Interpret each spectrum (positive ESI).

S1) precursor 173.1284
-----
83.0498		1
84.0814		6
85.0290		1 C4H5O2+ (loss of C4H12N2)
85.0654		1 C5H9O+ (loss of C3H8N2O)
86.0970		3 C5H12N+ (loss of C3H5NO2)
87.0446		2 C4H7O2+ (loss of C4H10N2)
95.0496		2 C6H7O+ (loss of C2H10N2O)
97.0653		3 C6H9O+ (loss of C2H8N2O)
99.0444		3 C5H7O2+ (loss of C3H10N2)
100.1125		5 C6H14N+ (loss of C2H3NO2)
101.0602		1
109.0650		1 C7H9O+ (loss of CH8N2O)
111.0808		2
112.0760		25 C6H10NO+ (loss of C2H7NO)
113.0601		2 C6H9O2+ (loss of C2H8N2)
113.0794		2
113.1076		6 C6H13N2+ (loss of C2H4O2)
114.0916		100 C6H12NO+ (loss of C2H5NO)
115.0757		4
115.0949		8
116.0708		5
118.0499		1
127.0769		1
128.1071		31 C7H14NO+ (loss of CH3NO)
128.1435		7
129.0547		1
129.1107		1
130.0864		3
130.0976		2
131.1180		56 C6H15N2O+ (loss of C2H2O)
132.1216		4
139.0753		2
149.9404		1
157.0864		1
158.0924		2
173.1282		12 C8H17N2O2+ (precursor)
-----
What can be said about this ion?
C8H16N2O2, [M+H]+: N-(4-acetamidobutyl)acetamide or an isomer (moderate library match). CC(=O)NCCCCNC(C)=O. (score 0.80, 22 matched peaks). RT 0.5 min.

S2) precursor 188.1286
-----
82.0658		2
84.0450		2
84.0813		13 C5H10N+ (loss of C4H8O3)
85.0654		9 C5H9O+ (loss of C4H9NO2)
86.0606		14 C4H8NO+ (loss of C5H10O2)
86.0970		23 C5H12N+ (loss of C4H6O3)
87.0446		3
95.0496		2
99.0445		6 C5H7O2+ (loss of C4H11NO)
100.0761		4
102.0553		2
102.0918		12 C5H12NO+ (loss of C4H6O2)
111.0443		2
115.0392		2
116.0708		2
118.0865		10 C5H12NO2+ (loss of C4H6O)
121.9675		2
126.0915		2
128.1071		2
129.1039		3
130.0864		4
132.0656		6 C5H10NO3+ (loss of C4H8)
142.0867		3
142.1227		100 C8H16NO+ (loss of CH2O2)
143.1264		11
144.1019		26 C7H14NO2+ (loss of C2H4O)
144.1383		4
147.1147		3
148.0969		5 C6H14NO3+ (loss of C3H4)
154.0863		8 C8H12NO2+ (loss of CH6O)
160.1332		3
162.0548		2
170.0810		2
172.0972		7 C8H14NO3+ (loss of CH4)
185.0296		2
188.1307		9
-----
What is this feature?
Likely formula C9H17NO3 ([M+H]+, ion C9H18NO3+). RT 0.5 min.

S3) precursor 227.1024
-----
84.0449		53 C4H6NO+ (loss of C6H9NO3)
84.0813		1
85.0482		2
86.0969		3
110.0715		2
113.9640		1
116.0708		100 C5H10NO2+ (loss of C5H5NO2)
117.0742		6
129.1024		1
156.0767		2
181.0970		25 C9H13N2O2+ (loss of CH2O2)
182.1010		4
183.1129		3
209.0919		38 C10H13N2O3+ (loss of H2O)
210.0953		9
211.1091		2
227.1024		29 C10H15N2O4+ (precursor)
-----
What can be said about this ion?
Composition C10H15N2O4+; not identified further. Class: Carboxylic acids and derivatives. Possibly formed in the source. RT 0.6 min.

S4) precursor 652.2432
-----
81.0340		2
85.0289		21 C4H5O2+
91.0545		2
97.0288		9 C5H5O2+
99.0445		2
109.0287		3
116.0706		2
120.0810		22 C8H10N+
121.0842		2
127.0391		11 C6H7O3+
132.0808		12 C9H10N+
143.0578		3
145.0496		6 C6H9O4+
152.0567		3
161.0683		1
166.0862		27 C9H12NO2+
167.0898		3
178.0862		10 C10H12NO2+
198.0912		3
244.0966		16 C14H14NO3+
245.0997		2
246.1124		5 C14H16NO3+
264.1228		22 C14H18NO4+
265.1261		4
274.1069		3
282.1331		3
292.1176		44 C15H18NO5+
293.1208		9
310.1282		100 C15H20NO6+
311.1313		19
312.1329		1
454.1700		3
472.1809		14 C21H30NO11+ (loss of C6H12O6)
473.1843		4
634.2339		4 C27H40NO16+ (loss of H2O)
635.2383		2
-----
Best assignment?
Likely formula C27H41NO17 ([M+H]+, ion C27H42NO17+). RT 0.6 min.

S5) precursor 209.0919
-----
81.0341		43 C5H5O+ (loss of C5H8N2O2)
84.0449		51 C4H6NO+ (loss of C6H7NO2)
84.0813		16 C5H10N+ (loss of C5H3NO3)
86.0969		26
87.0446		15 C4H7O2+ (loss of C6H6N2O)
94.0656		77 C6H8N+ (loss of C4H5NO3)
95.0698		7
99.0081		12 C4H3O3+ (loss of C6H10N2)
103.0393		10 C4H7O3+ (loss of C6H6N2)
103.0544		7 C8H7+ (loss of C2H6N2O3)
112.0872		8
118.0655		15 C8H8N+ (loss of C2H5NO3)
119.0531		7
120.0445		21 C7H6NO+ (loss of C3H7NO2)
120.0809		100 C8H10N+ (loss of C2H3NO3)
121.0651		8 C8H9O+ (loss of C2H4N2O2)
121.0843		20
124.0757		8 C7H10NO+ (loss of C3H3NO2)
129.1023		10
136.0757		39 C8H10NO+ (loss of C2H3NO2)
146.0599		54 C9H8NO+ (loss of CH5NO2)
150.0549		25 C8H8NO2+ (loss of C2H5NO)
158.0946		7
164.0705		15 C9H10NO2+ (loss of CH3NO)
164.1071		8
167.0901		7
174.0548		35 C10H8NO2+ (loss of H2O + NH3)
175.1189		27
181.0970		92 C9H13N2O2+ (loss of CO)
182.1028		11
191.0818		24 C10H11N2O2+ (loss of H2O)
192.0653		60 C10H10NO3+ (loss of NH3)
192.1046		20
193.0693		8
193.1335		22
209.0921		95 C10H13N2O3+ (precursor)
-----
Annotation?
Composition C10H13N2O3+; not identified further. RT 0.6 min.

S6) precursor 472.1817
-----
84.0449		12 C4H6NO+
84.0813		24 C5H10N+
85.0289		20 C4H5O2+
86.0970		15 C5H12N+
97.0288		15 C5H5O2+
101.0713		13
116.0708		11 C5H10NO2+
120.0810		67 C8H10N+
127.0391		14 C6H7O3+
129.1023		85
132.0808		23 C9H10N+
133.0609		10
147.0762		13
166.0862		63 C9H12NO2+
167.0899		8
170.0811		9 C8H12NO3+
178.0861		13 C10H12NO2+
201.1232		7
226.1187		9
227.1023		12
228.1343		15
229.1181		9
232.1291		8
242.1859		21
244.0963		20 C14H14NO3+
246.1132		8 C14H16NO3+
246.1452		13
247.1300		8
256.1656		8
264.1229		30 C14H18NO4+
292.1176		52 C15H18NO5+ (loss of C6H12O6)
293.1195		13
310.1283		100 C15H20NO6+ (loss of C6H10O5)
311.1315		20
341.2546		11
472.1818		11 C21H30NO11+ (precursor)
-----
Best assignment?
Composition C21H30NO11+; not identified further. This ion alone may not settle the call. RT 0.6 min.

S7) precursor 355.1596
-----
84.0449		36 C4H6NO+
84.0814		5 C5H10N+
86.0970		4
97.0288		3
101.0713		4
102.0554		3
110.0716		3
116.0709		100 C5H10NO2+
117.0744		6
120.0810		33 C8H10N+
121.0844		4
129.0660		31 C5H9N2O2+
129.1022		3
130.0500		9 C5H8NO3+
130.0697		2
136.0621		2
136.0757		3
147.0764		11 C5H11N2O3+
148.0603		3
166.0862		28 C9H12NO2+ (loss of C6H11N3O4)
167.0915		4
174.0911		3
178.0723		9
181.0972		9 C9H13N2O2+ (loss of C6H10N2O4)
182.0812		2
187.1075		5 C8H15N2O3+ (loss of C7H8N2O3)
192.1018		4
195.0762		6 C9H11N2O3+ (loss of C6H12N2O3)
209.0920		6 C10H13N2O3+ (loss of C5H10N2O3)
212.1030		9 C9H14N3O3+ (loss of C6H9NO3)
224.0777		16
224.1025		4 C10H14N3O3+ (loss of C5H9NO3)
227.1023		8 C10H15N2O4+ (loss of C5H8N2O2)
240.0977		17 C10H14N3O4+ (loss of C5H9NO2)
244.1291		3
264.1223		2
-----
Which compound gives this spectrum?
Likely formula C15H22N4O6 ([M+H]+, ion C15H23N4O6+). RT 0.6 min.
Possible structures for C15H22N4O6 [M+H]+ (probability): 0.21 NC(=O)CCC(NC(=O)C1CCC(=O)N1)C(=O)N1CCCC1C(=O)O (in silico); 0.79 other

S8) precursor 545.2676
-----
84.0458		11
84.0822		15
86.0970		100 C5H12N+
87.0559		53 C3H7N2O+
88.0400		13 C3H6NO2+
110.0717		11 C5H8N3+
120.0810		38 C8H10N+
129.1024		28 C6H13N2O+
141.1041		15
147.0786		10
155.1179		17 C8H15N2O+
166.0863		33 C9H12NO2+
183.1129		30 C9H15N2O2+
184.0721		15 C7H10N3O3+
186.1268		15
187.0717		11 C7H11N2O4+
200.1393		96 C9H18N3O2+
201.1261		12 C12H15N3+•
201.1453		10
204.0982		11 C7H14N3O4+
210.1245		13 C10H16N3O2+
211.1078		27 C10H15N2O3+
212.0666		19 C8H10N3O4+
214.1220		10 C14H16NO+
228.1342		70 C10H18N3O3+
229.0932		33 C8H13N4O4+
229.1411		10 C8H17N6O2+
230.0771		12 C8H12N3O5+
245.1133		21 C10H17N2O5+
284.0876		22 C11H14N3O6+
292.0261		12
301.1138		32 C11H17N4O6+
318.1401		27 C11H20N5O6+
325.1508		13
342.1770		15
528.2439		11 C21H34N7O9+ (loss of NH3)
-----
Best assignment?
Likely formula C21H36N8O9 ([M+H]+, ion C21H37N8O9+). RT 0.6 min.

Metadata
Source given for the study: environmental samples
Mass spectrometer: Q-Exactive
Preparation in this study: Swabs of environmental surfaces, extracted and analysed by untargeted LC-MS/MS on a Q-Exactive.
Material: environmental swab
Setting: human habitat
Title: MS Human Habitat Group 2
